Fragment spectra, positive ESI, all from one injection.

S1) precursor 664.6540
264.2680	4	C18H34N+
278.2837	38	C19H36N+
296.2934	6	C19H38NO+
628.6357	10	C43H82NO+ (loss of 2 H2O)
646.6458	100	C43H84NO2+ (loss of H2O)
664.6560	22	C43H86NO3+ precursor
Call: C43H86NO3+; most likely C43H85NO3 as [M+H]+. No structure assigned. Retention time: 546 s.

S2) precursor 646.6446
252.2731	1
264.2684	19	C18H34N+
266.2851	2	C18H36N+
278.2851	14	C19H36N+
280.2992	1	C19H38N+
282.2785	3	C18H36NO+
292.2998	3	C20H38N+
296.3002	2
370.3557	1
616.6230	1
628.6301	7
628.6658	2
629.5724	1
646.6449	100	C43H84NO2+ precursor
Call: The ion is C43H84NO2+. Class: Sphingolipids. Retention time: 548 s.

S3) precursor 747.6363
59.0630	45
88.0789	20
89.0808	18
90.0550	25	C3H8NO2+
90.0929	30	C4H12NO+
184.0737	80	C5H15NO4P+
185.0730	11
195.0250	9
195.0405	25
524.4772	8
640.6149	100
681.6133	83
704.4492	22
712.6444	17
Call: [M+H]+ of SM 37:0;O2, C42H87N2O6P (rule-based lipid annotation). Retention time: 557 s.

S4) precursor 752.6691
453.3890	5
467.4053	4
479.4057	14	C30H55O4+
481.4223	23	C30H57O4+
493.4236	16	C31H57O4+
495.4408	13	C31H59O4+
507.4360	21
509.4532	13	C32H61O4+
521.4518	11
535.4709	11	C34H63O4+
537.4814	4
549.4822	3
577.5210	4	C37H69O4+
752.6682	100
Call: Level 3: TG 43:1 | C46H86O6 | [M+NH4]+. Retention time: 582 s.

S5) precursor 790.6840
491.4059	7	C31H55O4+
493.4233	13	C31H57O4+
495.4420	2	C31H59O4+
517.4224	15	C33H57O4+
519.4369	11	C33H59O4+
545.4570	3	C35H61O4+
547.4691	7	C35H63O4+
549.4814	5
573.4827	2
575.4992	45	C37H67O4+
577.5179	3	C37H69O4+
603.5299	6	C39H71O4+
790.6857	100	C49H92NO6+ precursor
Call: Level 3: TG 46:3 | C49H88O6 | [M+NH4]+. Retention time: 585 s.

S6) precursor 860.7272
549.4853	95	C35H65O4+
551.4997	5	C35H67O4+
573.4846	5	C37H65O4+
575.4985	9
577.5151	11	C37H69O4+
587.4613	4
843.6953	22
860.7266	100	C53H98NO7+ precursor
Call: C53H98NO7+; most likely C53H94O7 as [M+NH4]+. No structure assigned. Retention time: 585 s.

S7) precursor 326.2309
59.0510	19	C3H7O+
59.0693	10
81.0701	23	C6H9+
93.0734	13
117.0887	18
123.1192	9
165.1275	13	C11H17O+
175.1309	18
233.1894	23	C16H25O+ (loss of C2H7NO3)
251.1938	11
251.2055	32
280.2310	28	C17H30NO2+ (loss of CH2O2)
309.2282	100
326.2309	95	C18H32NO4+ precursor
Call: The ion is C18H32NO4+. May be an in-source fragment. Retention time: 587 s.

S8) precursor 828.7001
236.2380	3	C16H30N+
264.2689	4	C18H34N+
530.5268	5	C36H68NO+
531.4414	3	C34H59O4+
533.4553	4	C34H61O4+
561.4861	9	C36H65O4+
573.4847	11	C37H65O4+
575.5051	4	C37H67O4+
599.4925	4
810.7626	24
810.8206	4
811.6764	7	C52H91O6+ (loss of NH3)
821.6619	4
828.6996	100
Call: Lipid: TG 49:5 (C52H90O6, [M+NH4]+). Retention time: 587 s.

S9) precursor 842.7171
261.2212	2	C18H29O+
337.2716	2	C21H37O3+
543.4354	4
545.4528	31	C35H61O4+
547.4686	26	C35H63O4+
569.4528	2	C37H61O4+
571.4680	15	C37H63O4+
573.4839	8	C37H65O4+
597.4833	13	C39H65O4+
599.4983	19
601.5142	8	C39H69O4+
807.6760	2
825.6871	18
842.7144	100
Call: Formula only (level 4): ion C53H96NO6+; adduct uncertain. Retention time: 590 s.

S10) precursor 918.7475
285.2201	1	C20H29O+
337.2732	3	C21H37O3+
597.4834	13	C39H65O4+
599.4987	22	C39H67O4+
601.5146	1	C39H69O4+
621.4839	13	C41H65O4+
623.4954	6
901.7198	10
918.7429	100
Call: Formula only (level 4): ion C59H100NO6+; adduct uncertain. Retention time: 590 s.

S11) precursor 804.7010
264.2676	3	C18H34N+
505.4229	10	C32H57O4+
507.4394	8	C32H59O4+
522.5192	12
531.4396	6	C34H59O4+
533.4528	13	C34H61O4+
540.5307	5
547.4697	12	C35H63O4+
559.4690	3	C36H63O4+
561.4843	6	C36H65O4+
575.4981	17
603.5295	13
786.7658	15
804.7005	100	C50H94NO6+ precursor
Call: The ion is C50H94NO6+. Class: Glycerolipids. Retention time: 592 s.

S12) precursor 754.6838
467.3749	2
481.4236	32	C30H57O4+
495.4395	35	C31H59O4+
509.4550	45	C32H61O4+
523.4684	16	C33H63O4+
537.4842	13	C34H65O4+
551.5202	3
565.5085	2
754.6855	100	C46H92NO6+ precursor
Call: [M+NH4]+ of TG 43:0, C46H88O6 (rule-based lipid annotation). Sum composition; the individual chains are not resolved. Retention time: 595 s.

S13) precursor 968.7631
203.1790	1	C15H23+
269.2251	1	C20H29+
287.2379	1	C20H31O+
311.2366	1	C22H31O+
337.2732	2	C21H37O3+
361.2710	1	C23H37O3+
621.4823	1
623.4987	15	C41H67O4+
647.4980	14
649.5128	4
669.4832	1	C45H65O4+
671.4958	3
951.7343	5
968.7617	100	C63H102NO6+ precursor
Call: The ion is C63H102NO6+. Class: Glycerolipids. Retention time: 596 s.

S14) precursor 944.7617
203.1796	2	C15H23+
269.2258	3	C20H29+
287.2369	2	C20H31O+
337.2733	7	C21H37O3+
597.4825	2
599.4999	24	C39H67O4+
621.4844	2	C41H65O4+
623.4989	43	C41H67O4+
625.5124	3
647.4991	16	C43H67O4+
927.7356	14
944.7597	100
Call: The ion is best explained as C61H102NO6+. Retention time: 598 s.

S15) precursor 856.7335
337.2736	2	C21H37O3+
535.4675	4
557.4499	3
559.4666	11
561.4815	8
575.5003	6	C37H67O4+
585.4833	2	C38H65O4+
597.4850	4	C39H65O4+
599.4966	13
601.5122	28
838.7895	6
839.7051	8
849.6880	2
856.7307	100
Call: Precursor ion composition C54H98NO6+; no structure assigned. Retention time: 600 s.

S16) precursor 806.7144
184.0739	4
507.4388	9	C32H59O4+
509.4543	16	C32H61O4+
521.4566	7	C33H61O4+
522.5182	2
533.4524	8	C34H61O4+
535.4684	28	C34H63O4+
547.4680	19	C35H63O4+
549.4844	6	C35H65O4+
561.4862	13	C36H65O4+
563.5000	6	C36H67O4+
575.5006	5	C37H67O4+
589.5176	2	C38H69O4+
806.7172	100	C50H96NO6+ precursor
Call: Level 3: TG 47:2 | C50H92O6 | [M+NH4]+. Retention time: 602 s.

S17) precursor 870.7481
261.2215	5	C18H29O+
263.2372	7	C18H31O+
337.2735	5	C21H37O3+
571.4700	29	C37H63O4+
573.4833	100	C37H65O4+
575.4998	45	C37H67O4+
597.4848	35	C39H65O4+
599.4988	86	C39H67O4+
601.5153	16	C39H69O4+
835.7125	10	C55H95O5+ (loss of H2O + NH3)
853.7217	75
867.9490	5
870.7468	85	C55H100NO6+ precursor
Call: The ion is C55H100NO6+. Class: Glycerolipids. Retention time: 602 s.

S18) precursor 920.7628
269.2267	3	C20H29+
287.2373	4	C20H31O+
337.2737	7	C21H37O3+
339.2887	3	C21H39O3+
573.4853	6	C37H65O4+
597.4832	3	C39H65O4+
599.5004	59	C39H67O4+
601.5159	33	C39H69O4+
621.4852	12	C41H65O4+
623.5005	36	C41H67O4+
625.5156	8	C41H69O4+
649.5161	3	C43H69O4+
903.7388	29	C59H99O6+ (loss of NH3)
920.7614	100
Call: Lipid: TG 56:8 (C59H98O6, [M+NH4]+). Retention time: 604 s.

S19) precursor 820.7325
521.4532	82	C33H61O4+
523.4691	21	C33H63O4+
547.4686	73	C35H63O4+
549.4838	100	C35H65O4+
575.5000	69	C37H67O4+
577.5153	15	C37H69O4+
603.5312	11	C39H71O4+
803.7037	6
820.7302	94
Call: Level 3: TG 48:2 | C51H94O6 | [M+NH4]+. Sum composition; the individual chains are not resolved. Retention time: 608 s.

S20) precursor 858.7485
559.4681	12	C36H63O4+
561.4830	38
563.4985	10
573.4835	7	C37H65O4+
575.4964	4
577.5119	4
585.4798	5
587.4980	6
599.4980	20
601.5139	21
603.5300	3	C39H71O4+
840.8113	3
841.7213	12
858.7459	100
Call: Formula only (level 4): ion C54H100NO6+; adduct uncertain. Retention time: 610 s.

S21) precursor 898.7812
261.2213	4	C18H29O+
263.2370	8	C18H31O+
337.2729	5	C21H37O3+
339.2881	7	C21H39O3+
575.4994	19	C37H67O4+
599.4965	89
601.5116	100
603.5273	37
625.5137	18
627.5289	6
863.7408	12
881.7488	85
895.8898	6
898.7739	79
Call: Level 4: C57H104NO6+. Retention time: 618 s.

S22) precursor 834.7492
313.2726	1	C19H37O3+
535.4681	16	C34H63O4+
537.4843	22	C34H65O4+
547.4682	3	C35H63O4+
549.4830	8
561.4843	27	C36H65O4+
563.4993	18	C36H67O4+
575.4993	25	C37H67O4+
577.5152	16	C37H69O4+
589.5158	3	C38H69O4+
817.7189	1
834.7486	100	C52H100NO6+ precursor
Call: Level 3: TG 49:2 | C52H96O6 | [M+NH4]+. Retention time: 620 s.

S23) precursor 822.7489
523.4706	36	C33H63O4+
549.4861	78	C35H65O4+
551.5023	27	C35H67O4+
577.5161	29	C37H69O4+
822.7505	100	C51H100NO6+ precursor
Call: Lipid: TG 48:1 (C51H96O6, [M+NH4]+). Retention time: 625 s.

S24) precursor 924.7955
203.1794	4	C15H23+
269.2263	5	C20H29+
287.2367	8	C20H31O+
339.2889	9	C21H39O3+
575.4981	4
577.5161	13	C37H69O4+
601.5156	13	C39H69O4+
603.5305	80	C39H71O4+
623.5005	9	C41H67O4+
625.5154	47	C41H69O4+
627.5311	13	C41H71O4+
651.5314	15	C43H71O4+
907.7689	31	C59H103O6+ (loss of NH3)
924.7919	100
Call: Level 3: TG 56:6 | C59H102O6 | [M+NH4]+. Retention time: 626 s.

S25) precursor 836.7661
535.4655	2
537.4830	31
549.4843	7	C35H65O4+
551.4996	8	C35H67O4+
563.4999	39	C36H67O4+
565.5155	8	C36H69O4+
577.5165	23	C37H69O4+
579.5286	2
591.5292	3
836.7648	100	C52H102NO6+ precursor
Call: Lipid: TG 49:1 (C52H98O6, [M+NH4]+). Retention time: 633 s.

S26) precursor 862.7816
563.5007	68	C36H67O4+
565.5156	17	C36H69O4+
575.5003	20	C37H67O4+
577.5157	27	C37H69O4+
589.5159	43	C38H69O4+
591.5308	8	C38H71O4+
603.5314	25	C39H71O4+
862.7787	100	C54H104NO6+ precursor
Call: [M+NH4]+ of TG 51:2, C54H100O6 (rule-based lipid annotation). Retention time: 633 s.

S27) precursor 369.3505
133.1015	3	C10H13+
135.1174	7	C10H15+
147.1168	10	C11H15+
149.1330	4	C11H17+
161.1327	13	C12H17+
175.1486	5	C13H19+
189.1649	3	C14H21+
215.1792	5	C16H23+
233.2260	3	C17H29+
243.2109	5	C18H27+
257.2259	3	C19H29+
259.2411	4	C19H31+
287.2741	4	C21H35+ (loss of C6H10)
369.3515	100	C27H45+ precursor
Call: The ion is C27H45+. Class: Steroids and steroid derivatives. Retention time: 635 s.

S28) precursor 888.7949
575.4986	4
577.5137	3
589.5160	37	C38H69O4+
591.5316	29	C38H71O4+
601.5152	29	C39H69O4+
603.5298	9	C39H71O4+
615.5299	6	C40H71O4+
870.8589	3
871.7693	4	C56H103O6+ (loss of NH3)
888.7956	100	C56H106NO6+ precursor
Call: triacylglycerol; TG 53:3; C56H102O6; [M+NH4]+. Sum composition; the individual chains are not resolved. Retention time: 636 s.

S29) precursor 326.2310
59.0528	14
76.0407	9	C2H6NO2+
117.0936	11
147.1175	9	C11H15+
175.1346	16	C9H19O3+
215.1788	9	C16H23+
233.1885	11	C16H25O+ (loss of C2H7NO3)
240.1621	12	C13H22NO3+ (loss of C5H10O)
251.2024	19	C16H27O2+ (loss of C2H5NO2)
280.2303	10	C17H30NO2+ (loss of CH2O2)
308.2232	19	C18H30NO3+ (loss of H2O)
308.2360	10
309.2302	94
326.2331	100	C18H32NO4+ precursor
Call: The ion is C18H32NO4+. Retention time: 640 s.

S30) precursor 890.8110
577.5145	7	C37H69O4+
589.5150	4	C38H69O4+
591.5312	62	C38H71O4+
603.5311	33	C39H71O4+
617.5459	8	C40H73O4+
890.8113	100	C56H108NO6+ precursor
Call: [M+NH4]+ of TG 53:2, C56H104O6 (rule-based lipid annotation). Retention time: 647 s.

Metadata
Organism: Homo sapiens
This injection: treatment: aromatase inhibitor therapy; method: positive mode; material: serum; time: 3 months; clinical group: stopped therapy within 6 months due to arthralgia
Title: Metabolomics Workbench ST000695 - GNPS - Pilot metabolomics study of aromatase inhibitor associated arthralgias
